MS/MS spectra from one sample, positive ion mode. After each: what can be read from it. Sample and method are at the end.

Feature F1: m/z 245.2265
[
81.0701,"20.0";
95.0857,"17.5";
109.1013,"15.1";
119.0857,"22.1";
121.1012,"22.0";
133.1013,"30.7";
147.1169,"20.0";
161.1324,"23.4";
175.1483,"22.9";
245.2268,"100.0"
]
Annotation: Formula only (level 4): ion C18H29+; adduct uncertain. tR 311 s.
Assigned peaks: 81.0701: C6H9+ | 95.0857: C7H11+ | 109.1013: C8H13+ | 119.0857: C9H11+ | 121.1012: C9H13+ | 133.1013: C10H13+ | 147.1169: C11H15+ loss of C7H14 | 161.1324: C12H17+ loss of C6H12 | 175.1483: C13H19+ loss of C5H10 | 245.2268: C18H29+ (precursor)

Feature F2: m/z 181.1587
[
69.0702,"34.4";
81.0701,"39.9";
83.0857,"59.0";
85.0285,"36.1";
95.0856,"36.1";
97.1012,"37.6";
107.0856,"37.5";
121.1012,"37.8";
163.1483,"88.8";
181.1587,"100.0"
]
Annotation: 12-Hydroxy lauric acid, C12H24O3, [M+H-2H2O]+, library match (level 2). SMILES C(CO)CCCCCCCCCC(=O)O Chain isomers are possible. Compound class: Organic acids and derivatives / Hydroxy acids and derivatives. tR 300 s.
Assigned peaks: 69.0702: C5H9+ | 81.0701: C6H9+ | 83.0857: C6H11+ loss of C6H10O | 95.0856: C7H11+ loss of C5H10O | 97.1012: C7H13+ loss of C5H8O | 107.0856: C8H11+ loss of C4H10O | 121.1012: C9H13+ loss of C3H8O | 163.1483: C12H19+ loss of H2O | 181.1587: C12H21O+ (precursor)

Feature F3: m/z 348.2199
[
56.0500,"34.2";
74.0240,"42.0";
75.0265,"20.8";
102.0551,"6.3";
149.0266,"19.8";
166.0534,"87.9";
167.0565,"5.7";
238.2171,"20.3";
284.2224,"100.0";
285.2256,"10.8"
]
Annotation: Likely formula C17H33NO4S ([M+H]+, ion C17H34NO4S+). Class: Carboxylic acids and derivatives. Estimated probability 0.98. tR 320 s.
Assigned peaks: 56.0500: C3H6N+ | 74.0240: C2H4NO2+ | 102.0551: C4H8NO2+ | 149.0266: C5H9O3S+ | 166.0534: C5H12NO3S+ | 238.2171: C15H28NO+ | 284.2224: C16H30NO3+ loss of CH4OS

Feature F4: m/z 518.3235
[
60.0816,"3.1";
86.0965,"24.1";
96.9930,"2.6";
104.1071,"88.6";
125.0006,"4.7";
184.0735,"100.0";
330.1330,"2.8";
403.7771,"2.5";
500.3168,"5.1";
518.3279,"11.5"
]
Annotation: LPC 18:3, C26H48NO7P, [M+H]+; lysophosphatidylcholine by its class-specific fragments. tR 302 s.
Assigned peaks: 86.0965: C5H12N+ | 104.1071: C5H14NO+ | 125.0006: C2H6O4P+ | 184.0735: C5H15NO4P+ | 518.3279: C26H49NO7P+ (precursor)

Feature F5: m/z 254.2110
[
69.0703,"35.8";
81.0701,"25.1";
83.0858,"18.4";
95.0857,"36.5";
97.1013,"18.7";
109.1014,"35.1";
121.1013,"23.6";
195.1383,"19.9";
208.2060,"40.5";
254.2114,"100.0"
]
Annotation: The ion is C15H28NO2+. Estimated probability 0.99. tR 303 s.
Assigned peaks: 69.0703: C5H9+ | 81.0701: C6H9+ | 83.0858: C6H11+ | 95.0857: C7H11+ | 97.1013: C7H13+ | 109.1014: C8H13+ | 121.1013: C9H13+ | 195.1383: C12H19O2+ loss of C3H9N | 208.2060: C14H26N+ loss of CH2O2 | 254.2114: C15H28NO2+ (precursor)

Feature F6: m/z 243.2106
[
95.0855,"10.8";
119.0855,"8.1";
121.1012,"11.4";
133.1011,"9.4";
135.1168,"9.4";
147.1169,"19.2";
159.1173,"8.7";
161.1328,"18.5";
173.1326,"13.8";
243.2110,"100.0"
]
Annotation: The ion is C18H27+. Estimated probability 1.00. tR 318 s.
Candidates for C18H28O [M+H-H2O]+, with the chance of each: CCC=CCC=CCC=CC=CC(O)CC=CCC (in silico) 0.04 | CCC=CCC=CC=CC(O)CC=CCC=CCC (in silico) 0.03 | CCC=CCC=CCC=CCC=CC=CC(O)CC (in silico) 0.03 | not listed 0.90
Assigned peaks: 95.0855: C7H11+ | 119.0855: C9H11+ | 121.1012: C9H13+ | 133.1011: C10H13+ | 135.1168: C10H15+ | 147.1169: C11H15+ loss of C7H12 | 159.1173: C12H15+ loss of C6H12 | 161.1328: C12H17+ loss of C6H10 | 173.1326: C13H17+ loss of C5H10 | 243.2110: C18H27+ (precursor)

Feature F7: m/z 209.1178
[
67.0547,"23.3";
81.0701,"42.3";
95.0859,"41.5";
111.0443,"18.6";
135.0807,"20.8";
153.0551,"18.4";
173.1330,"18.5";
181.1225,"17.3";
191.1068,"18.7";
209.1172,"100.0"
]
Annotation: The ion is C12H17O3+. Estimated probability 1.00. tR 310 s.
Assigned peaks: 67.0547: C5H7+ | 81.0701: C6H9+ | 95.0859: C7H11+ | 111.0443: C6H7O2+ loss of C6H10O | 135.0807: C9H11O+ loss of C3H6O2 | 153.0551: C8H9O3+ loss of C4H8 | 181.1225: C11H17O2+ loss of CO | 191.1068: C12H15O2+ loss of H2O | 209.1172: C12H17O3+ (precursor)

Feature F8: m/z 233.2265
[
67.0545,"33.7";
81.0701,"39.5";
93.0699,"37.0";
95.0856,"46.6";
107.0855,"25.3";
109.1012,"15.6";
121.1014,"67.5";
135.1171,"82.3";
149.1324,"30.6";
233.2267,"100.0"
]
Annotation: The ion is C17H29+. Estimated probability 1.00. tR 314 s.
Assigned peaks: 67.0545: C5H7+ | 81.0701: C6H9+ | 93.0699: C7H9+ | 95.0856: C7H11+ | 107.0855: C8H11+ | 109.1012: C8H13+ | 121.1014: C9H13+ | 135.1171: C10H15+ loss of C7H14 | 149.1324: C11H17+ loss of C6H12 | 233.2267: C17H29+ (precursor)

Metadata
Mass spectrometer: Q Exactive
Study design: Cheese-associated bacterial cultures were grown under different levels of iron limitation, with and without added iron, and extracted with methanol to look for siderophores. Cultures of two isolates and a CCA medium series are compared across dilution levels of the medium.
Preparation in this study: Methanol extraction of cultures; C18 reversed-phase UHPLC, Thermo Q Exactive, positive polarity data-dependent LC-MS/MS.
Run type: medium control
Dataset: Cheese culture extracts 20190516
Tags: cheese, bacteria, siderophore
MassIVE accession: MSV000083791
